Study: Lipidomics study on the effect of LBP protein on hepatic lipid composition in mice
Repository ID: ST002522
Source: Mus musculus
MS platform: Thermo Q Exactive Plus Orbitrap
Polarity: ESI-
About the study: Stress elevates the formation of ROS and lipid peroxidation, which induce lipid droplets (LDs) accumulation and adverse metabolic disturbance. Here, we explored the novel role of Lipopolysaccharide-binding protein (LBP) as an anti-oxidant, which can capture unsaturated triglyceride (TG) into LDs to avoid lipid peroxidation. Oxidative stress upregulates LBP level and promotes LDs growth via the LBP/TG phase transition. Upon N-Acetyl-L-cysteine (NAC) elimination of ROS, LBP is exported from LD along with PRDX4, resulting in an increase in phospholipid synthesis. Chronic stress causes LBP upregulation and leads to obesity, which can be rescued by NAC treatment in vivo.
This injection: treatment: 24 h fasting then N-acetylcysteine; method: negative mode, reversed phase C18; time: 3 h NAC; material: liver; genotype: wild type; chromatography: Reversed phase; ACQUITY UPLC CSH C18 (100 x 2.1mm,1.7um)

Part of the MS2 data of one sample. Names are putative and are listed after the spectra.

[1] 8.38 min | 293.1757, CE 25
>10%: 220.147 [C14H20O2-•] / 221.154 [C14H21O2- loss of C3H4O2] / 236.105 [C13H16O4-•] / 293.177 [C17H25O4- precursor] | <10%: 193.160 [C13H21O- loss of C4H4O3] / 249.186 [C16H25O2- loss of CO2]
[2] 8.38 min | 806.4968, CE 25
>10%: 78.958 / 152.995 [C3H6O5P-] / 255.233 [C16H31O2-] / 279.233 [C18H31O2-] / 283.265 [C18H35O2-] / 301.211 / 327.232 [C22H31O2-] / 391.226 [C19H36O6P-] / 409.237 [C19H38O7P-] / 719.465 [C41H68O8P- loss of C3H5NO2] / 738.507 | <10%: 77.872 / 101.022 / 294.320 / 329.249 [C22H33O2-] / 343.229 / 385.879 / 463.224 [C25H36O6P-] / 476.275 / 480.308 [C23H47NO7P-] / 710.634
[3] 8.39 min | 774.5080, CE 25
>10%: 152.995 [C3H6O5P-] / 267.233 [C17H31O2-] / 279.233 [C18H31O2-] / 280.236 / 281.249 [C18H33O2-] / 282.252 / 283.242 [C21H31-] / 284.269 / 301.222 / 327.233 [C22H31O2-] / 464.278 [C22H43NO7P-] | <10%: 78.958 / 86.060 / 140.011 / 229.194 / 255.233 [C16H31O2-] / 269.250 / 283.268 / 327.275 / 461.081 / 522.195 / 714.499
[4] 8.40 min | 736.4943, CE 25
>10%: 253.218 / 255.233 [C16H31O2-] / 257.227 [C19H29-] / 301.218 / 303.233 [C20H31O2-] / 452.281 / 736.495 [C41H71NO8P- precursor] | <10%: 84.992 / 140.011 [C2H7NO4P-] / 196.039 / 266.871 / 279.234 / 281.249 [C18H33O2-] / 301.177 / 301.257 / 304.238 / 329.250 / 381.714 / 434.269 / 450.270
[5] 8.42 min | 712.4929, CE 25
>10%: 255.233 [C16H31O2-] / 277.217 [C18H29O2-] / 279.233 [C18H31O2-] / 712.493 [C39H71NO8P- precursor] | <10%: 140.011 / 196.037 / 253.217 / 434.268 / 452.279 [C21H43NO7P-]
[6] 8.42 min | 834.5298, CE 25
>10%: 78.958 / 152.995 [C3H6O5P-] / 255.232 [C16H31O2-] / 283.268 / 301.209 / 327.233 [C22H31O2-] / 419.257 [C21H40O6P-] / 437.268 [C21H42O7P-] / 747.496 [C43H72O8P- loss of C3H5NO2] / 762.503 / 834.526 [C46H77NO10P- precursor] | <10%: 83.055 / 140.010 / 229.195 / 241.009 / 279.232 [C18H31O2-] / 281.248 [C18H33O2-] / 303.233 [C20H31O2-] / 327.192 / 329.245 / 391.225 [C19H36O6P-] / 392.228 / 419.193 / 463.224 [C25H36O6P-] / 524.299 [C24H47NO9P-] / 724.028 / 747.340 / 774.551
[7] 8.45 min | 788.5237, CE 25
>10%: 303.233 [C20H31O2-] / 305.248 [C20H33O2-] / 788.524 [C45H75NO8P- precursor] | <10%: 78.958 / 140.011 [C2H7NO4P-] / 196.037 [C5H11NO5P-] / 205.196 / 226.915 / 241.216 / 257.228 / 259.243 [C19H31-] / 279.233 [C18H31O2-] / 281.249 [C18H33O2-] / 283.242 / 301.216 [C20H29O2-] / 307.264 / 327.233 [C22H31O2-] / 329.248 [C22H33O2-] / 478.294 / 484.283 / 502.294 [C25H45NO7P-] / 728.527
[8] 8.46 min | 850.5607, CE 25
>10%: 255.233 [C16H31O2-] / 283.243 [C21H31-] / 327.233 [C22H31O2-] / 480.309 [C23H47NO7P-] / 790.539 [C45H77NO8P- loss of C2H4O2] | <10%: 78.958 / 168.042 [C4H11NO4P-] / 177.164 / 191.180 / 224.069 / 229.196 [C17H25-] / 249.186 / 283.207 / 297.222 / 301.238 / 462.299
[9] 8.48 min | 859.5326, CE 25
>10%: 241.012 [C6H10O8P-] / 859.534 [C45H80O13P- precursor] | <10%: 78.958 / 110.939 / 152.995 [C3H6O5P-] / 175.818 / 219.926 / 223.002 [C6H8O7P-] / 255.233 [C16H31O2-] / 277.217 [C18H29O2-] / 279.232 [C18H31O2-] / 280.235 / 281.249 [C18H33O2-] / 283.265 / 297.037 [C9H14O9P-] / 301.224 / 305.249 [C20H33O2-] / 327.233 [C22H31O2-] / 391.228 [C26H31O3-] / 395.956 / 417.241 [C21H38O6P-] / 419.256 [C21H40O6P-] / 424.312 [C32H40-•] / 553.280 / 581.310 [C27H50O11P-] / 599.330 / 727.513 / 791.546
[10] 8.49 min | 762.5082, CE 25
>10%: 255.233 [C16H31O2-] / 279.233 [C18H31O2-] / 283.243 [C21H31-] / 301.219 / 303.233 [C20H31O2-] / 327.233 [C22H31O2-] / 452.278 [C21H43NO7P-] / 762.508 [C43H73NO8P- precursor] | <10%: 78.958 / 140.011 [C2H7NO4P-] / 177.164 / 191.179 / 196.038 [C5H11NO5P-] / 229.197 [C17H25-] / 249.186 / 253.217 / 257.228 / 259.241 / 281.249 / 327.186 / 329.249 / 434.267 / 476.279 / 478.292 / 506.273 / 524.278
[11] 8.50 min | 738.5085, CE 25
>10%: 277.217 [C18H29O2-] / 279.233 [C18H31O2-] / 281.249 [C18H33O2-] / 738.508 [C41H73NO8P- precursor] | <10%: 82.056 / 140.011 / 196.037 / 255.232 / 277.182 / 301.241 / 303.232 / 305.248 / 458.267 / 476.278 / 478.293
[12] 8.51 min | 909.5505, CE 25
>10%: 241.012 [C6H10O8P-] / 283.267 / 327.233 [C22H31O2-] / 419.257 [C21H40O6P-] / 581.311 [C27H50O11P-] / 909.550 [C49H82O13P- precursor] | <10%: 78.958 / 96.968 / 101.060 / 118.906 / 140.881 / 152.995 [C3H6O5P-] / 223.001 [C6H8O7P-] / 229.195 [C17H25-] / 255.234 / 259.023 [C6H12O9P-] / 297.039 / 301.228 / 315.049 / 437.270 [C28H37O4-] / 574.522 / 599.319 / 625.284 / 727.119 / 863.619
[13] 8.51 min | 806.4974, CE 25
>10%: 78.958 [O3P-] / 152.995 [C3H6O5P-] / 255.233 [C16H31O2-] / 277.217 [C18H29O2-] / 279.233 [C18H31O2-] / 299.259 [C18H35O3-] / 327.233 [C22H31O2-] / 391.226 [C19H36O6P-] / 409.236 [C19H38O7P-] / 719.465 [C41H68O8P- loss of C3H5NO2] / 738.506 | <10%: 183.175 / 194.917 / 281.250 / 283.242 [C21H31-] / 301.208 / 301.246 / 303.233 [C20H31O2-] / 329.247 / 374.793 / 463.223 / 538.408 / 538.694 / 546.751 / 581.473 / 628.526
[14] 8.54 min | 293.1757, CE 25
>10%: 193.159 [C13H21O- loss of C4H4O3] / 220.146 [C14H20O2-•] / 221.154 [C14H21O2- loss of C3H4O2] / 236.105 [C13H16O4-•] / 293.177 [C17H25O4- precursor] | <10%: 199.053 / 221.130 / 235.137 / 236.077 / 236.133 / 249.185 [C16H25O2- loss of CO2]
[15] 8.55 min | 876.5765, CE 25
>10%: 281.248 [C18H33O2-] / 283.243 [C21H31-] / 327.233 [C22H31O2-] / 506.325 [C25H49NO7P-] / 816.555 [C47H79NO8P- loss of C2H4O2] | <10%: 78.958 / 168.042 / 177.164 / 224.069 / 229.196 [C17H25-] / 249.185 / 297.223 / 327.186 / 488.315 / 816.737
[16] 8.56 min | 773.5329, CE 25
>10%: 279.233 [C18H31O2-] / 281.249 [C18H33O2-] / 713.561 / 773.533 [C42H78O10P- precursor] | <10%: 78.958 / 152.995 / 168.042 / 283.266 / 301.223 / 327.231
[17] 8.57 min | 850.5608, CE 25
>10%: 255.233 [C16H31O2-] / 283.243 [C21H31-] / 327.233 [C22H31O2-] / 480.309 [C23H47NO7P-] / 790.540 [C45H77NO8P- loss of C2H4O2] | <10%: 168.042 [C4H11NO4P-] / 224.069 / 229.196 [C17H25-] / 249.186 / 279.231 / 301.215 / 303.233 [C20H31O2-] / 462.297 / 534.298 / 552.310
[18] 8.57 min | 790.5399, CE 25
>10%: 255.233 [C16H31O2-] / 283.243 [C21H31-] / 327.233 [C22H31O2-] / 480.310 [C23H47NO7P-] / 790.539 [C45H77NO8P- precursor] | <10%: 78.958 / 110.943 / 168.043 [C4H11NO4P-] / 177.163 / 191.180 / 224.069 [C7H15NO5P-] / 229.196 [C17H25-] / 249.186 / 279.234 / 280.236 / 297.226 / 301.222 / 303.232 / 462.298 / 534.299
[19] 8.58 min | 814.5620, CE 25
>10%: 241.218 [C15H29O2-] / 267.233 [C17H31O2-] / 277.218 [C18H29O2-] / 279.233 [C18H31O2-] / 301.220 / 305.249 [C20H33O2-] / 754.539 [C42H77NO8P- loss of C2H4O2] | <10%: 86.936 / 98.044 / 110.942 / 113.957 / 255.234 / 307.817 / 492.311
[20] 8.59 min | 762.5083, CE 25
>10%: 255.233 [C16H31O2-] / 283.243 [C21H31-] / 327.233 [C22H31O2-] / 452.278 [C21H43NO7P-] / 762.508 [C43H73NO8P- precursor] | <10%: 78.958 / 140.011 [C2H7NO4P-] / 177.165 / 191.180 / 196.038 [C5H11NO5P-] / 229.196 [C17H25-] / 249.185 / 297.223 / 434.268

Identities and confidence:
1 (293.1757): Ion C17H25O4-, likely [M-H]- of C17H26O4; structure open.
Candidates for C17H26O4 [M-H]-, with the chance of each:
- CC(C)(C)C1=CC(O)(CCC(=O)O)C=C(C(C)(C)C)C1=O (0.37)
- CCOC(=O)C1=CC(O)(C(C)(C)C)C(=O)C(C(C)(C)C)=C1 (0.04)
- (3,5-ditert-butyl-4-hydroxyphenyl) 3-hydroxypropanoate, CC(C)(C)c1cc(OC(=O)CCO)cc(C(C)(C)C)c1O (0.04)
- something else (0.55)
2 (806.4968): PS 16:0_22:6, C44H74NO10P, [M-H]-; phosphatidylserine by its class-specific fragments.
3 (774.5080): Lipid: PE 17:1_22:6 (C44H74NO8P, [M-H]-).
4 (736.4943): Head-group and chain ions give phosphatidylethanolamine: PE 16:0_20:5, C41H72NO8P, [M-H]-.
5 (712.4929): Fragments are those of a phosphatidylethanolamine. Mass fits PE 16:0_18:3, C39H72NO8P, as [M-H]-.
6 (834.5298): Ion formula C46H77NO10P-; adduct and structure open. Class: Glycerophospholipids.
7 (788.5237): Level 3: PE 20:3_20:4 | C45H76NO8P | [M-H]-. Double-bond positions are not determined.
8 (850.5607): PC 16:0_22:6, C46H80NO8P, [M+HCOO]-; phosphatidylcholine by its class-specific fragments.
9 (859.5326): Level 3: PI 36:3 | C45H81O13P | [M-H]-.
10 (762.5082): PE 16:0_22:6, C43H74NO8P, [M-H]-; phosphatidylethanolamine by its class-specific fragments.
11 (738.5085): Lipid: PE 18:2_18:2 (C41H74NO8P, [M-H]-). Co-elutes with 13, which gives this ion as a fragment: possibly formed in the source.
12 (909.5505): PI 40:6, C49H83O13P, [M-H]- (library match). Class: phosphatidylinositol.
13 (806.4974): PS 16:0_22:6, C44H74NO10P, [M-H]-; phosphatidylserine by its class-specific fragments.
14 (293.1757): Ion formula C17H25O4-; adduct and structure open.
15 (876.5765): phosphatidylcholine; PC 18:1_22:6; C48H82NO8P; [M+HCOO]-.
16 (773.5329): Fragments are those of a phosphatidylglycerol (or its isomer BMP). Mass fits PG 18:1_18:1, C42H79O10P, as [M-H]-.
17 (850.5608): Lipid: PC 16:0_22:6 (C46H80NO8P, [M+HCOO]-).
18 (790.5399): Ion formula C45H77NO8P-; adduct and structure open. Class: Glycerophospholipids.
19 (814.5620): Lipid: PC 35:3 (C43H80NO8P, [M+HCOO]-).
20 (762.5083): Fragments are those of a phosphatidylethanolamine. Mass fits PE 16:0_22:6, C43H74NO8P, as [M-H]-.
